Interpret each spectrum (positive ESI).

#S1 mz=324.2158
97.029,57(C5H5O2+) 149.023,100(C8H5O3+) 150.026,6 154.941,8 158.997,6 180.915,6 203.052,5 256.108,12 298.107,6 302.763,5
Assignment: Composition C18H30NO4+; not identified further. Eluted at 2.6 min.

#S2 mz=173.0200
67.055,5 95.086,4 98.984,100(H4O4P+ (loss of C3H6O2)) 109.101,6 131.930,15 132.004,3 149.940,3 154.942,4
Assignment: Ion C3H10O6P+, likely [M+H]+ of C3H9O6P; structure open. Eluted at 2.6 min.
Candidates for C3H9O6P [M+H]+, with the chance of each: Glycerol 3-phosphate, O=P(O)(O)OCC(O)CO (0.38); Glycerol 2-phosphate, O=P(O)(O)OC(CO)CO (0.11); 1,2-dihydroxypropyl dihydrogen phosphate, CC(O)C(O)OP(=O)(O)O (0.05); 1,1-dihydroxypropan-2-yl dihydrogen phosphate, CC(OP(=O)(O)O)C(O)O (0.04); not listed (0.42)

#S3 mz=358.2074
72.081,33(C4H10N+) 86.097,6(C5H12N+) 97.077,7(C5H9N2+) 114.103,100(C5H12N3+) 115.086,5(C5H11N2O+) 200.091,40(C9H14NO4+) 299.159,16 316.185,7 330.211,12 358.207,92(C15H28N5O5+ (precursor))
Assignment: 3-[[(2S)-1-(4-carbamimidamidobutylamino)-4-methyl-1-oxopentan-2-yl]carbamoyl]oxirane-2-carboxylic acid, C15H27N5O5, [M+H]+, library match (level 2). SMILES CC(C)CC(NC(=O)C1OC1C(=O)O)C(=O)NCCCCN=C(N)N No standard was run, so an isomer is possible. Eluted at 2.7 min.

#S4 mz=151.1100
59.050,36(C3H7O+ (loss of C7H8)) 73.065,100(C4H9O+ (loss of C6H6)) 89.060,88 91.055,19(C7H7+ (loss of C3H8O)) 93.070,66(C7H9+ (loss of C3H6O)) 107.086,45(C8H11+ (loss of C2H4O)) 109.065,25(C7H9O+ (loss of C3H6)) 133.101,35(C10H13+ (loss of H2O)) 135.101,35 151.111,35(C10H15O+ (precursor))
Assignment: Composition C10H15O+; not identified further. Eluted at 2.9 min.

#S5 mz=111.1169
55.055,23(C4H7+ (loss of C4H8)) 56.965,32 69.070,100(C5H9+ (loss of C3H6)) 79.018,15 83.049,14 88.023,16 91.055,8 93.070,22 95.050,8 97.010,8
Assignment: Composition C8H15+; not identified further. Eluted at 2.9 min.

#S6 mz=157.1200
69.071,100(C5H9+ (loss of C4H8O2)) 78.998,36 93.070,46(C7H9+ (loss of C2H8O2)) 97.065,62(C6H9O+ (loss of C3H8O)) 106.992,93 111.080,53(C7H11O+ (loss of C2H6O)) 111.968,90 121.102,42(C9H13+ (loss of 2 H2O)) 139.075,37 139.112,61(C9H15O+ (loss of H2O))
Assignment: Composition C9H17O2+; not identified further. Eluted at 3.0 min.

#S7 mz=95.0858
55.055,5(C4H7+ (loss of C3H4)) 65.039,6(C5H5+ (loss of C2H6)) 67.055,68(C5H7+ (loss of C2H4)) 77.007,5 78.997,5 93.070,10 95.086,100(C7H11+ (precursor))
Assignment: Composition C7H11+; not identified further. Eluted at 3.2 min.

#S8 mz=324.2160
57.071,5(C4H9+) 114.091,8 135.103,4 136.982,5 149.023,100(C8H5O3+) 177.054,8(C10H9O3+) 199.169,4 205.086,16 217.107,4 279.159,23(C16H23O4+ (loss of C2H7N))
Assignment: Ion C18H30NO4+, likely [M+NH4]+ of C18H26O4; structure open. Eluted at 3.7 min.

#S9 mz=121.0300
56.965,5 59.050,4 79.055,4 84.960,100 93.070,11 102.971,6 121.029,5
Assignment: Not annotated. Eluted at 3.9 min.

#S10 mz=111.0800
55.055,27(C4H7+ (loss of C3H4O)) 56.966,52 69.070,100(C5H9+ (loss of C2H2O)) 70.013,17 79.018,45 83.050,9(C5H7O+ (loss of C2H4)) 88.005,17 88.023,19 93.070,26(C7H9+ (loss of H2O)) 111.081,65(C7H11O+ (precursor))
Assignment: Composition C7H11O+; not identified further. Eluted at 3.9 min.
Candidates for C7H10O [M+H]+, with the chance of each: 4-methylhexa-3,5-dien-2-one, C=CC(C)=CC(C)=O (0.05); hepta-3,5-dien-2-one, CC=CC=CC(C)=O (0.05); not listed (0.90)

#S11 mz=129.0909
55.055,53(C4H7+ (loss of C3H6O2)) 59.050,12(C3H7O+ (loss of C4H6O)) 69.070,100(C5H9+ (loss of C2H4O2)) 71.050,50(C4H7O+ (loss of C3H6O)) 73.065,23(C4H9O+ (loss of C3H4O)) 83.050,13(C5H7O+ (loss of C2H6O)) 83.086,65(C6H11+ (loss of CH2O2)) 88.076,28 111.080,43(C7H11O+ (loss of H2O)) 129.091,18(C7H13O2+ (precursor))
Assignment: Ion C7H13O2+, likely [M+H]+ of C7H12O2; structure open. Eluted at 4.2 min.

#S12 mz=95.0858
50.021,4 55.055,7(C4H7+ (loss of C3H4)) 64.072,5 67.055,62(C5H7+ (loss of C2H4)) 79.108,4 93.070,7 95.086,100(C7H11+ (precursor))
Assignment: Composition C7H11+; not identified further. Eluted at 4.4 min.

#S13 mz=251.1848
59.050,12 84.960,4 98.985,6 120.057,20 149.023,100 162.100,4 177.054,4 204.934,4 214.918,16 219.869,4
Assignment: Not annotated. Eluted at 5.2 min.

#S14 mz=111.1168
55.055,26(C4H7+ (loss of C4H8)) 56.965,30 69.071,100(C5H9+ (loss of C3H6)) 70.013,7 79.018,25 83.050,8 88.005,14 88.024,7 91.055,11 93.070,26
Assignment: Composition C8H15+; not identified further. Eluted at 5.2 min.

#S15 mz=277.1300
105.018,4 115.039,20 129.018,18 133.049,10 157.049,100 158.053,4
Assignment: Unknown. Eluted at 6.3 min.

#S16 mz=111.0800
55.055,23(C4H7+ (loss of C3H4O)) 56.965,38 69.070,100(C5H9+ (loss of C2H2O)) 79.018,19 83.050,9(C5H7O+ (loss of C2H4)) 83.086,9(C6H11+ (loss of CO)) 88.023,7 93.070,24(C7H9+ (loss of H2O)) 95.049,15(C6H7O+ (loss of CH4)) 111.080,85(C7H11O+ (precursor))
Assignment: Composition C7H11O+; not identified further. Eluted at 6.4 min.
Candidates for C7H10O [M+H]+, with the chance of each: 4-methylhexa-3,5-dien-2-one, C=CC(C)=CC(C)=O (0.05); hepta-3,5-dien-2-one, CC=CC=CC(C)=O (0.05); not listed (0.90)

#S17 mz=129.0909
55.055,65(C4H7+ (loss of C3H6O2)) 59.050,20(C3H7O+ (loss of C4H6O)) 69.070,100(C5H9+ (loss of C2H4O2)) 71.050,40(C4H7O+ (loss of C3H6O)) 73.065,23(C4H9O+ (loss of C3H4O)) 83.086,71(C6H11+ (loss of CH2O2)) 84.045,24 88.076,29 111.081,44(C7H11O+ (loss of H2O)) 129.091,25(C7H13O2+ (precursor))
Assignment: Ion C7H13O2+, likely [M+H]+ of C7H12O2; structure open. Eluted at 6.6 min.

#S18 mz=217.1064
69.070,100(C5H9+) 83.050,18(C5H7O+) 89.060,13 111.044,43 111.117,58 129.070,7 155.070,86 173.081,80(C7H10N4Na+ (loss of C2H4O)) 176.985,16 217.105,77(C9H14N4NaO+ (precursor))
Assignment: C9H14N4NaO+ fits the precursor and fragments; [M+Na]+ of C9H14N4O. Structure not assigned. Eluted at 6.6 min.

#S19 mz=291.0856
123.044,48(C7H7O2+) 139.039,100(C7H7O3+) 140.042,3 147.044,27(C9H7O2+) 161.060,4(C10H9O2+) 165.055,12(C9H9O3+) 207.066,15(C11H11O4+ (loss of C4H4O2))
Assignment: Putatively epicatechin (C15H14O6, [M+H]+): Oc1cc(O)c2c(c1)OC(c1ccc(O)c(O)c1)C(O)C2 The spectrum does not separate it from 3`,4,4`,5,7-Pentahydroxyflavan (Oc1cc(O)c2c(c1)OC(c1ccc(O)c(O)c1)CC2O). Eluted at 7.0 min.

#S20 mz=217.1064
69.070,100(C5H9+) 83.050,14(C5H7O+) 89.060,17(C4H9O2+) 101.060,15(C5H9O2+) 111.044,50(C6H7O2+) 111.117,60(C8H15+) 155.070,83(C8H11O3+ (loss of C2H6O2)) 173.081,80(C8H13O4+ (loss of C2H4O)) 176.984,23 217.106,87(C10H17O5+ (precursor))
Assignment: Ion C10H17O5+, likely [M+H]+ of C10H16O5; structure open. Eluted at 7.0 min.
Candidates, with the chance of each: Lactone G (AA-DEG), O=C1CCCCC(=O)OCCOCCO1 as [M+H]+ (0.30); bis(2-hydroxyethyl) hexanedioate, O=C(CCCCC(=O)OCCO)OCCO as [M+H-H2O]+ (0.10); 6-[2-(2-hydroxyethoxy)ethoxy]-6-oxohexanoic acid, O=C(O)CCCCC(=O)OCCOCCO as [M+H-H2O]+ (0.03); not listed (0.57)

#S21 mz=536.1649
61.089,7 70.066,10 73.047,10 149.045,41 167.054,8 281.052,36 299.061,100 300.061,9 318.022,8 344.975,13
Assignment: Unknown. Eluted at 7.2 min.

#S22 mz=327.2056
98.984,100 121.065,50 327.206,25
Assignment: Unknown. Eluted at 7.2 min.

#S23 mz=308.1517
67.055,12(C5H7+) 71.050,58(C4H7O+) 85.065,82(C5H9O+) 91.055,12(C7H7+) 107.086,12(C8H11+) 109.101,23(C8H13+) 133.101,92(C10H13+) 139.112,9(C9H15O+) 151.111,90(C10H15O+) 169.122,100(C10H17O2+)
Assignment: Composition C13H26NO5S+; not identified further. Class: Carboxylic acids and derivatives. Eluted at 7.4 min.

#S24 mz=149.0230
59.050,4 65.039,2(C5H5+ (loss of C3O3)) 73.065,10 87.045,2 93.034,2(C6H5O+ (loss of C2O2)) 111.044,1 121.028,14(C7H5O2+ (loss of CO)) 122.019,1 132.003,1 149.023,100(C8H5O3+ (precursor))
Assignment: Composition C8H5O3+; not identified further. Possibly formed in the source. Eluted at 7.6 min.

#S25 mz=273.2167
69.070,4 86.097,100(C5H12N+) 87.100,4 160.133,54(C8H18NO2+) 214.918,4 232.928,4
Assignment: Ion C14H29N2O3+, likely [M+H]+ of C14H28N2O3; structure open. Eluted at 7.6 min.

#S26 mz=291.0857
123.044,42(C7H7O2+) 139.039,100(C7H7O3+) 140.042,3 147.043,18(C9H7O2+) 161.060,3(C10H9O2+) 165.054,15(C9H9O3+) 207.064,14
Assignment: C15H14O6, seen as [M+H]+. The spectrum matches epicatechin, Oc1cc(O)c2c(c1)OC(c1ccc(O)c(O)c1)C(O)C2 (MSI level 2). Could also be 3`,4,4`,5,7-Pentahydroxyflavan (Oc1cc(O)c2c(c1)OC(c1ccc(O)c(O)c1)CC2O). Eluted at 7.6 min.

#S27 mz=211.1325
59.050,11(C3H7O+) 81.071,25(C6H9+) 89.060,14 91.055,13(C7H7+) 93.070,12(C7H9+) 95.086,15(C7H11+) 105.034,60(C7H5O+) 121.065,14(C8H9O+ (loss of C4H10O2)) 149.059,100(C9H9O2+ (loss of C3H10O)) 165.055,11
Assignment: Composition C12H19O3+; not identified further. Eluted at 7.6 min.

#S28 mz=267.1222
98.984,67 149.023,10(C8H5O3+) 157.085,12(C8H13O3+) 159.081,25(C11H11O+) 161.097,6(C11H13O+) 187.075,6(C12H11O2+ (loss of C2H8O3)) 213.112,13(C11H17O4+ (loss of C3H2O)) 231.122,7 249.112,100(C14H17O4+ (loss of H2O)) 250.117,12
Assignment: Ion C14H19O5+, likely [M+H]+ of C14H18O5; structure open. Eluted at 7.6 min.

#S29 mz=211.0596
91.055,61(C7H7+) 93.070,73(C7H9+) 105.034,53(C7H5O+) 109.101,16 119.049,34(C8H7O+ (loss of C2H4O4)) 121.065,39(C8H9O+ (loss of C2H2O4)) 137.060,16(C8H9O2+ (loss of C2H2O3)) 147.044,28(C9H7O2+ (loss of CH2O2 + H2O)) 149.060,100(C9H9O2+ (loss of CH2O3)) 165.055,90(C9H9O3+ (loss of CH2O2))
Assignment: Composition C10H11O5+; not identified further. Eluted at 7.7 min.

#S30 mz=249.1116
114.091,9 118.078,9(C9H10+•) 159.080,26(C11H11O+ (loss of C3H6O3)) 161.096,40(C11H13O+ (loss of C3H4O3)) 179.070,15(C10H11O3+ (loss of C4H6O)) 187.075,25(C12H11O2+ (loss of C2H6O2)) 189.091,14(C12H13O2+ (loss of C2H4O2)) 204.078,13(C12H12O3+•) 231.101,10(C14H15O3+ (loss of H2O)) 249.112,100(C14H17O4+ (precursor))
Assignment: Composition C14H17O4+; not identified further. Eluted at 7.7 min.

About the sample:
Organisms in the study include: Bacteria, Fungi
Acquired on: Q Exactive Plus
Run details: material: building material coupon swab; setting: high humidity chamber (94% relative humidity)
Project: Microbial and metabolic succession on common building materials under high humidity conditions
